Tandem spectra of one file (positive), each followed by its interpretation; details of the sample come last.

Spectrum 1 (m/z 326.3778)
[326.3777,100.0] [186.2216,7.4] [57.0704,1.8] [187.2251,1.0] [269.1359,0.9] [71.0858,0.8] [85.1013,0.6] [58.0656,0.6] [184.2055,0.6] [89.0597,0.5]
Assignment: [M]+ of C22H48N: Didecyl-dimethylammonium, CCCCCCCCCC[N+](C)(C)CCCCCCCCCC, or an isomer much like it. Likely class: Organonitrogen compounds. (p = 0.95). RT 281 s.
Annotated peaks: 57.0704 = C4H9+ | 58.0656 = C3H8N+ | 71.0858 = C5H11+ | 85.1013 = C6H13+ | 184.2055 = C12H26N+ | 186.2216 = C12H28N+ | 326.3777 = C22H48N+ precursor
Structure candidates for C22H48N [M]+, most likely first: Didecyl-dimethylammonium, CCCCCCCCCC[N+](C)(C)CCCCCCCCCC (0.95) | other (0.05)

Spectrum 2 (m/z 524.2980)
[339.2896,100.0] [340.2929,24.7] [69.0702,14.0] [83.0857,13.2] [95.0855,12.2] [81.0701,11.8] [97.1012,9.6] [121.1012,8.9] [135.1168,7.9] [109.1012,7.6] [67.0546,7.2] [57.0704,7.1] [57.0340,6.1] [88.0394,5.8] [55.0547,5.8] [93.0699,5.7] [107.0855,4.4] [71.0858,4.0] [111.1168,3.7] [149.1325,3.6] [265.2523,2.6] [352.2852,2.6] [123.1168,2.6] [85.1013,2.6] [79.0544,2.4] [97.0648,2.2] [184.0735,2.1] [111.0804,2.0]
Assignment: The ion is C24H47NO9P+. (p = 1.00). RT 244 s.
Annotated peaks: 55.0547 = C4H7+ | 57.0340 = C3H5O+ | 57.0704 = C4H9+ | 67.0546 = C5H7+ | 69.0702 = C5H9+ | 81.0701 = C6H9+ | 83.0857 = C6H11+ | 88.0394 = C3H6NO2+ | 93.0699 = C7H9+ | 95.0855 = C7H11+ | 97.1012 = C7H13+ | 107.0855 = C8H11+ | 109.1012 = C8H13+ | 121.1012 = C9H13+ | 135.1168 = C10H15+ | 339.2896 = C21H39O3+

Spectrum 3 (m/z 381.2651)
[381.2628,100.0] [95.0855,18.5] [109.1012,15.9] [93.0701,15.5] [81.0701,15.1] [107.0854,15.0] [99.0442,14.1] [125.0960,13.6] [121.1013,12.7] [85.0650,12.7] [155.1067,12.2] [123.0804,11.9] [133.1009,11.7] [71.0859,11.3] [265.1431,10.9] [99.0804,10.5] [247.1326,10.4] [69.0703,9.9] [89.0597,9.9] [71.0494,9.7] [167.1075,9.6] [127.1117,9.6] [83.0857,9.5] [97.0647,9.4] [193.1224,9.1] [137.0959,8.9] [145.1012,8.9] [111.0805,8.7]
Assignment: Tentative composition C22H37O5+. (p = 0.64). RT 218 s.
Annotated peaks: 69.0703 = C5H9+ | 71.0494 = C4H7O+ | 71.0859 = C5H11+ | 81.0701 = C6H9+ | 83.0857 = C6H11+ | 85.0650 = C5H9O+ | 93.0701 = C7H9+ | 95.0855 = C7H11+ | 97.0647 = C6H9O+ | 99.0442 = C5H7O2+ | 99.0804 = C6H11O+ | 107.0854 = C8H11+ | 109.1012 = C8H13+ | 111.0805 = C7H11O+ | 121.1013 = C9H13+ | 123.0804 = C8H11O+ | 125.0960 = C8H13O+ | 127.1117 = C8H15O+ | 133.1009 = C10H13+ | 137.0959 = C9H13O+ | 145.1012 = C11H13+ | 155.1067 = C9H15O2+ | 167.1075 = C10H15O2+ | 193.1224 = C12H17O2+ | 265.1431 = C15H21O4+ | 381.2628 = C22H37O5+ precursor

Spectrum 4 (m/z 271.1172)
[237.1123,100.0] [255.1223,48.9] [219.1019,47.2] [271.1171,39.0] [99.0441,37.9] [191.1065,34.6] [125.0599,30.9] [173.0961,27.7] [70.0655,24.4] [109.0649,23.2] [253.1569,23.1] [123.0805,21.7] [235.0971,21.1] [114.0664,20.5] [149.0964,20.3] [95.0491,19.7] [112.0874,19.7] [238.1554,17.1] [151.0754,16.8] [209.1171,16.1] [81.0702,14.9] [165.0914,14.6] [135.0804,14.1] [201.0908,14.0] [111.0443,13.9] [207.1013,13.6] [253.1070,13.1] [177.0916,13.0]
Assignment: Formula only (level 4): ion C13H19O6+; adduct uncertain. RT 108 s.
Annotated peaks: 81.0702 = C6H9+ | 95.0491 = C6H7O+ | 99.0441 = C5H7O2+ | 109.0649 = C7H9O+ | 111.0443 = C6H7O2+ | 123.0805 = C8H11O+ | 125.0599 = C7H9O2+ | 135.0804 = C9H11O+ | 149.0964 = C10H13O+ | 151.0754 = C9H11O2+ | 165.0914 = C10H13O2+ | 173.0961 = C12H13O+ (CH6O5 lost) | 177.0916 = C11H13O2+ (C2H6O4 lost) | 191.1065 = C12H15O2+ (CH4O4 lost) | 207.1013 = C12H15O3+ (CH2O2 + H2O lost) | 209.1171 = C12H17O3+ (CH2O3 lost) | 235.0971 = C13H15O4+ (2 H2O lost) | 253.1070 = C13H17O5+ (H2O lost) | 271.1171 = C13H19O6+ precursor

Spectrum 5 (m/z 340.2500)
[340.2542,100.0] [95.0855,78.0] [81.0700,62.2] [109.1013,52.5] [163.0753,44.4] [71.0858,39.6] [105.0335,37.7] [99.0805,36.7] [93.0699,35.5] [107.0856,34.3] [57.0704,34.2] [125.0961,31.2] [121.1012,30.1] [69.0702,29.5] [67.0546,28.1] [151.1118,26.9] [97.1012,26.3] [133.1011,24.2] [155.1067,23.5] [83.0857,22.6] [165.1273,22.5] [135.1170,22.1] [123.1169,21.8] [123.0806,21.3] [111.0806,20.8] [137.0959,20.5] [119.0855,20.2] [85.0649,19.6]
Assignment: The ion is C19H34NO4+. This ion alone may not settle the call. (p = 0.92). RT 237 s.
Annotated peaks: 57.0704 = C4H9+ | 67.0546 = C5H7+ | 69.0702 = C5H9+ | 71.0858 = C5H11+ | 81.0700 = C6H9+ | 83.0857 = C6H11+ | 85.0649 = C5H9O+ | 93.0699 = C7H9+ | 95.0855 = C7H11+ | 97.1012 = C7H13+ | 99.0805 = C6H11O+ | 105.0335 = C7H5O+ | 107.0856 = C8H11+ | 109.1013 = C8H13+ | 111.0806 = C7H11O+ | 119.0855 = C9H11+ | 121.1012 = C9H13+ | 123.0806 = C8H11O+ | 123.1169 = C9H15+ | 125.0961 = C8H13O+ | 133.1011 = C10H13+ | 135.1170 = C10H15+ | 137.0959 = C9H13O+ | 151.1118 = C10H15O+ | 155.1067 = C9H15O2+ | 163.0753 = C10H11O2+ | 165.1273 = C11H17O+

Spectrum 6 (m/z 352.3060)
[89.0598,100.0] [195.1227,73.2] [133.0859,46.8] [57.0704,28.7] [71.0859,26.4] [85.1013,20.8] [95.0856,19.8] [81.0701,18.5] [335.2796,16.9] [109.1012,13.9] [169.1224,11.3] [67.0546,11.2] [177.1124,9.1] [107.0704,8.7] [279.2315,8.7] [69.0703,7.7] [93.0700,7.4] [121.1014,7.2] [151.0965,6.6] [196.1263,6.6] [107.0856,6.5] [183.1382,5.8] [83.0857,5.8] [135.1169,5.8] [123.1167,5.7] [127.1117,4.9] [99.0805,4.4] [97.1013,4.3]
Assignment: C18H42NO5+; most likely C18H38O5 as [M+NH4]+. No structure assigned. (p = 0.98). RT 250 s.
Annotated peaks: 57.0704 = C4H9+ | 67.0546 = C5H7+ | 69.0703 = C5H9+ | 71.0859 = C5H11+ | 81.0701 = C6H9+ | 83.0857 = C6H11+ | 85.1013 = C6H13+ | 93.0700 = C7H9+ | 95.0856 = C7H11+ | 97.1013 = C7H13+ | 99.0805 = C6H11O+ | 107.0704 = C4H11O3+ | 107.0856 = C8H11+ | 109.1012 = C8H13+ | 121.1014 = C9H13+ | 123.1167 = C9H15+ | 127.1117 = C8H15O+ | 135.1169 = C10H15+ | 151.0965 = C6H15O4+ | 169.1224 = C10H17O2+ | 183.1382 = C11H19O2+ | 195.1227 = C8H19O5+ | 335.2796 = C18H39O5+ (NH3 lost)
Structure candidates for C18H38O5 [M+NH4]+, most likely first: 2-[2-[2-(2-decoxyethoxy)ethoxy]ethoxy]ethanol, CCCCCCCCCCOCCOCCOCCOCCO (0.44) | 2-[2-[2-[2-(8-methylnonoxy)ethoxy]ethoxy]ethoxy]ethanol, CC(C)CCCCCCCOCCOCCOCCOCCO (0.04) | other (0.52)

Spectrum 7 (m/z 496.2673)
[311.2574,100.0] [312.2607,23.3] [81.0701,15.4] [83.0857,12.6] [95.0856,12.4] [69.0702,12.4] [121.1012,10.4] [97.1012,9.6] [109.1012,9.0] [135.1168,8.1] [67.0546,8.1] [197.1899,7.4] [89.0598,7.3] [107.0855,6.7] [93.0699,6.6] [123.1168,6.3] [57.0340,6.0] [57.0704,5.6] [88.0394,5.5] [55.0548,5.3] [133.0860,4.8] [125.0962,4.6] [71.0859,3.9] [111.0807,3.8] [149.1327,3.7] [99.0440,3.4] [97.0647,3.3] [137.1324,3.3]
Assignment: The ion is C22H43NO9P+. Likely class: Glycerophospholipids. (p = 1.00). RT 221 s.
Annotated peaks: 55.0548 = C4H7+ | 57.0340 = C3H5O+ | 57.0704 = C4H9+ | 67.0546 = C5H7+ | 69.0702 = C5H9+ | 81.0701 = C6H9+ | 83.0857 = C6H11+ | 88.0394 = C3H6NO2+ | 89.0598 = C4H9O2+ | 93.0699 = C7H9+ | 95.0856 = C7H11+ | 97.1012 = C7H13+ | 107.0855 = C8H11+ | 109.1012 = C8H13+ | 121.1012 = C9H13+ | 123.1168 = C9H15+ | 125.0962 = C8H13O+ | 133.0860 = C6H13O3+ | 135.1168 = C10H15+ | 197.1899 = C13H25O+ | 311.2574 = C19H35O3+

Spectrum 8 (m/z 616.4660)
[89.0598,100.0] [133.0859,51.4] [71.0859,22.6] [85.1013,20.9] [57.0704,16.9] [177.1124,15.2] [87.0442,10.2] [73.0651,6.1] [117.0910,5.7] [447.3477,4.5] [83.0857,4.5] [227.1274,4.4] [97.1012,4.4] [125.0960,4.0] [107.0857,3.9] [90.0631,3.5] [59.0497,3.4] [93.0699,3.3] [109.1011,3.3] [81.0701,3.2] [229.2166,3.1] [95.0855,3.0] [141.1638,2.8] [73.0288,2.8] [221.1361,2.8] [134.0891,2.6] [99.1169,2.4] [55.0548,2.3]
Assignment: Level 3: related to the [M+NH4]+ ion of Polidocanol, CCCCCCCCCCCCOCCOCCOCCOCCOCCOCCOCCOCCOCCO, with +O (+15.9949 Da). Formula C30H62O11, [M+NH4]+. Probably an extra oxygen (hydroxylated or oxidized form); the site is not known. Treat the relationship as a lead only. RT 248 s.
Annotated peaks: 55.0548 = C4H7+ | 57.0704 = C4H9+ | 59.0497 = C3H7O+ | 71.0859 = C5H11+ | 73.0651 = C4H9O+ | 83.0857 = C6H11+ | 85.1013 = C6H13+ | 87.0442 = C4H7O2+ | 89.0598 = C4H9O2+ | 97.1012 = C7H13+ | 99.1169 = C7H15+ | 117.0910 = C6H13O2+ | 133.0859 = C6H13O3+ | 177.1124 = C8H17O4+ | 229.2166 = C14H29O2+

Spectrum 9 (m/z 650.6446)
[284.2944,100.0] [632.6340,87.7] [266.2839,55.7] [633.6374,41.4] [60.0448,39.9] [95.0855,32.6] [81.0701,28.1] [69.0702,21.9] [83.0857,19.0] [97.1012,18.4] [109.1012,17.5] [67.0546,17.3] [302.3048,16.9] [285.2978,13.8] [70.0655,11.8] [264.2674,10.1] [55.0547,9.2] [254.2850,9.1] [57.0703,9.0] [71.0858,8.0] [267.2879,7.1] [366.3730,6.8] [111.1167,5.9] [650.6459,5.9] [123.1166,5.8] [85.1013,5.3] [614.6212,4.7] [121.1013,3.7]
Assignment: The ion is C42H84NO3+. Likely class: Sphingolipids. (p = 1.00). RT 370 s.
Annotated peaks: 55.0547 = C4H7+ | 57.0703 = C4H9+ | 60.0448 = C2H6NO+ | 67.0546 = C5H7+ | 69.0702 = C5H9+ | 70.0655 = C4H8N+ | 71.0858 = C5H11+ | 81.0701 = C6H9+ | 83.0857 = C6H11+ | 85.1013 = C6H13+ | 95.0855 = C7H11+ | 97.1012 = C7H13+ | 109.1012 = C8H13+ | 111.1167 = C8H15+ | 123.1166 = C9H15+ | 254.2850 = C17H36N+ | 264.2674 = C18H34N+ | 266.2839 = C18H36N+ | 284.2944 = C18H38NO+ | 302.3048 = C18H40NO2+ | 366.3730 = C24H48NO+ | 614.6212 = C42H80NO+ (2 H2O lost) | 632.6340 = C42H82NO2+ (H2O lost) | 650.6459 = C42H84NO3+ precursor

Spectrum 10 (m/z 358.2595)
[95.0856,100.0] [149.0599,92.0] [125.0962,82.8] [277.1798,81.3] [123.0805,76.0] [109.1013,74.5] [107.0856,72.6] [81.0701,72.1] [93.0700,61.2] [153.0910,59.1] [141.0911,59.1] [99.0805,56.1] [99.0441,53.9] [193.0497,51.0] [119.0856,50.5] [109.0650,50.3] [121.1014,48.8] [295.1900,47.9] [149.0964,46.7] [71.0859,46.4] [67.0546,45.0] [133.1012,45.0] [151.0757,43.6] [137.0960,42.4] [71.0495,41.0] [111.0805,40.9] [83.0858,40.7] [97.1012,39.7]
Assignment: C19H36NO5+; most likely C19H32O5 as [M+NH4]+. No structure assigned. (p = 0.93). RT 197 s.
Annotated peaks: 67.0546 = C5H7+ | 71.0495 = C4H7O+ | 71.0859 = C5H11+ | 81.0701 = C6H9+ | 83.0858 = C6H11+ | 93.0700 = C7H9+ | 95.0856 = C7H11+ | 97.1012 = C7H13+ | 99.0441 = C5H7O2+ | 99.0805 = C6H11O+ | 107.0856 = C8H11+ | 109.0650 = C7H9O+ | 109.1013 = C8H13+ | 111.0805 = C7H11O+ | 119.0856 = C9H11+ | 121.1014 = C9H13+ | 123.0805 = C8H11O+ | 125.0962 = C8H13O+ | 133.1012 = C10H13+ | 137.0960 = C9H13O+ | 141.0911 = C8H13O2+ | 149.0599 = C9H9O2+ | 149.0964 = C10H13O+ | 151.0757 = C9H11O2+ | 153.0910 = C9H13O2+ | 277.1798 = C17H25O3+ (C2H11NO2 lost) | 295.1900 = C17H27O4+ (C2H9NO lost)

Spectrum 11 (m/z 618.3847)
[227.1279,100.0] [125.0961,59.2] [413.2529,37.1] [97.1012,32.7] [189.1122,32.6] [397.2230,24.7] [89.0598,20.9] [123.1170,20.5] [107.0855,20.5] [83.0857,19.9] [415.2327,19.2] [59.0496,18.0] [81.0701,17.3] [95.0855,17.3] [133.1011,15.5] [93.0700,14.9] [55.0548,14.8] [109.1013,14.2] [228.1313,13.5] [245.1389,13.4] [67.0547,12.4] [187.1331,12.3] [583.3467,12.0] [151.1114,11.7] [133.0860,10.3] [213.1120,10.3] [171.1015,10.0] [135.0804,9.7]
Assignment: C31H56NO11+; most likely C31H52O11 as [M+NH4]+. No structure assigned. (p = 0.94). RT 236 s.
Annotated peaks: 55.0548 = C4H7+ | 59.0496 = C3H7O+ | 67.0547 = C5H7+ | 81.0701 = C6H9+ | 83.0857 = C6H11+ | 89.0598 = C4H9O2+ | 93.0700 = C7H9+ | 95.0855 = C7H11+ | 97.1012 = C7H13+ | 107.0855 = C8H11+ | 109.1013 = C8H13+ | 123.1170 = C9H15+ | 125.0961 = C8H13O+ | 133.0860 = C6H13O3+ | 133.1011 = C10H13+ | 135.0804 = C9H11O+ | 151.1114 = C10H15O+ | 171.1015 = C9H15O3+ | 187.1331 = C10H19O3+ | 189.1122 = C9H17O4+ | 213.1120 = C11H17O4+ | 227.1279 = C12H19O4+ | 245.1389 = C12H21O5+ | 397.2230 = C21H33O7+ | 413.2529 = C22H37O7+ | 415.2327 = C21H35O8+ | 583.3467 = C31H51O10+ (H2O + NH3 lost)

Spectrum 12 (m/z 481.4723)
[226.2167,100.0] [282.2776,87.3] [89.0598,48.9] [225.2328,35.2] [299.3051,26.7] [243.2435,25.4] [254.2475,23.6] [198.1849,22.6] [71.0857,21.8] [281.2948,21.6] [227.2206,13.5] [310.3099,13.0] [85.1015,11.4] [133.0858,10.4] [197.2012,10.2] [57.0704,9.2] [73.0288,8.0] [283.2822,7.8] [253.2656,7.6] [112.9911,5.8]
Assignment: C30H61N2O2+; most likely C30H60N2O2 as [M+H]+. No structure assigned. (p = 0.94). RT 379 s.
Annotated peaks: 57.0704 = C4H9+ | 71.0857 = C5H11+ | 73.0288 = C3H5O2+ | 85.1015 = C6H13+ | 197.2012 = C12H25N2+ | 198.1849 = C12H24NO+ | 225.2328 = C14H29N2+ | 226.2167 = C14H28NO+ | 243.2435 = C14H31N2O+ | 254.2475 = C16H32NO+ | 281.2948 = C18H37N2+ | 282.2776 = C18H36NO+ | 299.3051 = C18H39N2O+ | 310.3099 = C20H40NO+
Structure candidates for C30H60N2O2 [M+H]+, most likely first: CCCCCCCCCCCCCCCC(=O)NCCNC(=O)CCCCCCCCCCC (in silico) (0.18) | other (0.82)

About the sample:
Organism or sample type: Homo sapiens
Instrument: Q Exactive
This injection: extract: ethanol-water (9:1); material: oral cavity swab; time: day 6; method: C18 reverse phase, positive ESI, Q Exactive
